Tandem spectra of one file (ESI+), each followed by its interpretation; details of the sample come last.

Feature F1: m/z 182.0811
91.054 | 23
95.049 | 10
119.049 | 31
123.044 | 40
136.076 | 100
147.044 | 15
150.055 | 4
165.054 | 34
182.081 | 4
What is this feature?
Composition C9H12NO3+; not identified further. Class: Carboxylic acids and derivatives. Estimated probability 1.00. Retention time: 67 s.
Assigned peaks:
- 182.081 C9H12NO3+ (precursor)
- 165.054 C9H9O3+ (loss of NH3)
- 147.044 C9H7O2+ (loss of H2O + NH3)
- 136.076 C8H10NO+ (loss of CH2O2)
- 123.044 C7H7O2+ (loss of C2H5NO)
- 119.049 C8H7O+ (loss of CH5NO2)
- 95.049 C6H7O+ (loss of C3H5NO2)
- 91.054 C7H7+ (loss of C2H5NO3)

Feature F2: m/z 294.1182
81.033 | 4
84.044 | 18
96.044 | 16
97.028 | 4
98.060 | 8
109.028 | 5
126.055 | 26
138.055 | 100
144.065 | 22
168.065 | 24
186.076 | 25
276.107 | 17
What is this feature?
[M+H]+ of N-Acetylmuramic Acid (C11H19NO8); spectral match. CC(O)=NC1C(O)OC(CO)C(O)C1OC(C)C(=O)O. Class: Organooxygen compounds. Retention time: 68 s.
Assigned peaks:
- 276.107 C11H18NO7+ (loss of H2O)
- 186.076 C8H12NO4+
- 168.065 C8H10NO3+
- 144.065 C6H10NO3+
- 138.055 C7H8NO2+
- 126.055 C6H8NO2+
- 109.028 C6H5O2+
- 98.060 C5H8NO+
- 97.028 C5H5O2+
- 96.044 C5H6NO+
- 84.044 C4H6NO+
- 81.033 C5H5O+

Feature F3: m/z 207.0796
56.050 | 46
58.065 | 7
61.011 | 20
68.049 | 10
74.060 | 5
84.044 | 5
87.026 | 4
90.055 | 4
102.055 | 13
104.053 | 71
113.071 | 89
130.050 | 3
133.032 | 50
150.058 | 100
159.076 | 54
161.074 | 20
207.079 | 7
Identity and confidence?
C7H14N2O3S, seen as [M+H]+. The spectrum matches Glycyl-dl-methionine, CSCCC(NC(=O)CN)C(=O)O (MSI level 2). Class: Organic acids and derivatives / Carboxylic acids and derivatives. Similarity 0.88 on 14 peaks. Retention time: 70 s.
Assigned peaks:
- 207.079 C7H15N2O3S+ (precursor)
- 161.074 C6H13N2OS+ (loss of CH2O2)
- 159.076 C6H11N2O3+ (loss of CH4S)
- 150.058 C5H12NO2S+ from *NC(CCSC)C(=O)O
- 133.032 C5H9O2S+ from *C(CCSC)C(=O)O
- 130.050 C5H8NO3+ (loss of C2H7NS)
- 113.071 C5H9N2O+ (loss of C2H6O2S)
- 104.053 C4H10NS+
- 102.055 C4H8NO2+
- 90.055 C3H8NO2+
- 84.044 C4H6NO+
- 74.060 C3H8NO+
- 68.049 C4H6N+
- 61.011 C2H5S+
- 56.050 C3H6N+

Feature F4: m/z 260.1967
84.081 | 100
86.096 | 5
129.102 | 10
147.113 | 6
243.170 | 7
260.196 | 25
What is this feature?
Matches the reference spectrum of H-Lys-Leu-OH. Formula C12H25N3O3, ion [M+H]+, structure C(C(C)C)C(NC(=O)C(N)CCCCN)C(=O)O. The spectrum does not separate it from Lysyl-Isoleucine (CCC(C)C(NC(=O)C(N)CCCCN)C(=O)O). Class: Carboxylic acids and derivatives. Retention time: 70 s.
Assigned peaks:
- 260.196 C12H26N3O3+ (precursor)
- 243.170 C12H23N2O3+ (loss of NH3)
- 147.113 C6H15N2O2+
- 129.102 C6H13N2O+
- 86.096 C5H12N+
- 84.081 C5H10N+

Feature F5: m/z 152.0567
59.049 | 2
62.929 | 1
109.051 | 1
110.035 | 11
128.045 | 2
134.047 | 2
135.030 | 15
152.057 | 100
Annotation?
Neutral formula C5H5N5O ([M+H]+); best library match guanine, SMILES Nc1nc(O)c2[nH]cnc2n1. Compound class: Imidazopyrimidines. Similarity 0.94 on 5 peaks. Retention time: 72 s.
Assigned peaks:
- 152.057 C5H6N5O+ (precursor)
- 135.030 C5H3N4O+ (loss of NH3)
- 134.047 C5H4N5+ (loss of H2O)
- 110.035 C4H4N3O+ (loss of CH2N2)
- 109.051 C4H5N4+ (loss of HNCO)

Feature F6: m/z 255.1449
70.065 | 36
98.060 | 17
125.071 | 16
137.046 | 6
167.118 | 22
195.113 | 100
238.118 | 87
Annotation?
Ion C11H19N4O3+, likely [M+H]+ of C11H18N4O3; structure open. Estimated probability 0.81. Retention time: 73 s.
Assigned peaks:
- 238.118 C11H16N3O3+ (loss of NH3)
- 195.113 C10H15N2O2+ (loss of CH4N2O)
- 167.118 C9H15N2O+ (loss of C2H4N2O2)
- 137.046 C5H5N4O+
- 125.071 C6H9N2O+
- 98.060 C5H8NO+
- 70.065 C4H8N+
Chance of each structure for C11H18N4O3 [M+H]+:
- NC(=O)NCCCC1NC(=O)C2CCCN2C1=O (in silico) 0.20
- something else 0.80

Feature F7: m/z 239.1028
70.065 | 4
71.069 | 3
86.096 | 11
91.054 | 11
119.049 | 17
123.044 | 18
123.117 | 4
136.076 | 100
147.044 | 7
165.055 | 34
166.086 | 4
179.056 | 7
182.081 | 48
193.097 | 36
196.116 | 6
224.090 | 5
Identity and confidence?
[M+H]+ of Gly-Tyr (C11H14N2O4); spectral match. NCC(=O)NC(Cc1ccc(O)cc1)C(=O)O Stereochemistry is not determined. Belongs to Organic acids and derivatives / Carboxylic acids and derivatives. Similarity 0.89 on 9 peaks. Retention time: 74 s.
Assigned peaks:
- 193.097 C10H13N2O2+ (loss of CH2O2)
- 182.081 C9H12NO3+ from *NC(Cc1ccc(O)cc1)C(=O)O
- 165.055 C9H9O3+ from *C(Cc1ccc(O)cc1)C(=O)O
- 147.044 C9H7O2+ (loss of C2H8N2O2)
- 136.076 C8H10NO+ tyrosine immonium
- 123.044 C7H7O2+
- 119.049 C8H7O+
- 91.054 C7H7+ benzyl/tropylium

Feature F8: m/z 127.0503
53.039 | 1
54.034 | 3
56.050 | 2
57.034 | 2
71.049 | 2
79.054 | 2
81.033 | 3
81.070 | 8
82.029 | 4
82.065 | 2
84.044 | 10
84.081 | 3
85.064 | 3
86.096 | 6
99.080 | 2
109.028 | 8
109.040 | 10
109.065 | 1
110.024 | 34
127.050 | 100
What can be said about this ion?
Formula C5H6N2O2, ion [M+H]+. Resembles Thymine (Oc1nc(O)ncc1C) but not peak for peak; possibly an isomer. Class: Organoheterocyclic compounds / Diazines. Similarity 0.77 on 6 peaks. Retention time: 75 s.
Assigned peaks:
- 127.050 C5H7N2O2+ (precursor)
- 110.024 C5H4NO2+ (loss of NH3)
- 109.040 C5H5N2O+ (loss of H2O)
- 84.044 C4H6NO+ (loss of HNCO)
- 82.029 C4H4NO+ (loss of CH3NO)
- 56.050 C3H6N+ (loss of C2HNO2)
- 54.034 C3H4N+ (loss of C2H3NO2)

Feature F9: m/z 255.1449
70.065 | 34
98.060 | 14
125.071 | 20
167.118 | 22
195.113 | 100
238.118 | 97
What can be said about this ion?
Ion C11H19N4O3+, likely [M+H]+ of C11H18N4O3; structure open. Estimated probability 0.81. Retention time: 77 s.
Assigned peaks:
- 238.118 C11H16N3O3+ (loss of NH3)
- 195.113 C10H15N2O2+ (loss of CH4N2O)
- 167.118 C9H15N2O+ (loss of C2H4N2O2)
- 125.071 C6H9N2O+
- 98.060 C5H8NO+
- 70.065 C4H8N+
Chance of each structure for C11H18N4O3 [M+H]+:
- NC(=O)NCCCC1NC(=O)C2CCCN2C1=O (in silico) 0.20
- something else 0.80

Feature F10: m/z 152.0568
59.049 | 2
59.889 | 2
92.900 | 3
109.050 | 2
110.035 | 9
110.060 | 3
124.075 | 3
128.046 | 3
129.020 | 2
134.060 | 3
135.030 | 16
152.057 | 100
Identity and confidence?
Composition C5H6N5O+; not identified further. Estimated probability 1.00. Retention time: 79 s.
Assigned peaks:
- 152.057 C5H6N5O+ (precursor)
- 135.030 C5H3N4O+ (loss of NH3)
- 110.035 C4H4N3O+ (loss of CH2N2)
- 109.050 C4H5N4+ (loss of HNCO)

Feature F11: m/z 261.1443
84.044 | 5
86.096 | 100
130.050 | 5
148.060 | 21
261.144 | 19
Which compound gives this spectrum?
[M+H]+ of Isoleucylglutamate (C11H20N2O5); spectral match. CCC(C)C(N)C(=O)NC(CCC(=O)O)C(=O)O Ambiguous: Leu-Glu (CC(C)CC(N)C(=O)NC(CCC(=O)O)C(=O)O) fits too. Belongs to Organic acids and derivatives / Carboxylic acids and derivatives. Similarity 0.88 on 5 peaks. Retention time: 80 s.
Assigned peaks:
- 261.144 C11H21N2O5+ (precursor)
- 148.060 C5H10NO4+
- 130.050 C5H8NO3+
- 86.096 C5H12N+
- 84.044 C4H6NO+

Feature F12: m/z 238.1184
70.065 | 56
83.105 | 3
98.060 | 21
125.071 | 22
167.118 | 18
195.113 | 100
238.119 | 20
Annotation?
Composition C11H16N3O3+; not identified further. Estimated probability 0.91. Retention time: 80 s.
Assigned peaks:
- 238.119 C11H16N3O3+ (precursor)
- 195.113 C10H15N2O2+ (loss of HNCO)
- 167.118 C9H15N2O+ (loss of C2HNO2)
- 125.071 C6H9N2O+
- 98.060 C5H8NO+
- 70.065 C4H8N+

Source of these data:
Organism: Mus musculus
Acquired on: Q Exactive
Project: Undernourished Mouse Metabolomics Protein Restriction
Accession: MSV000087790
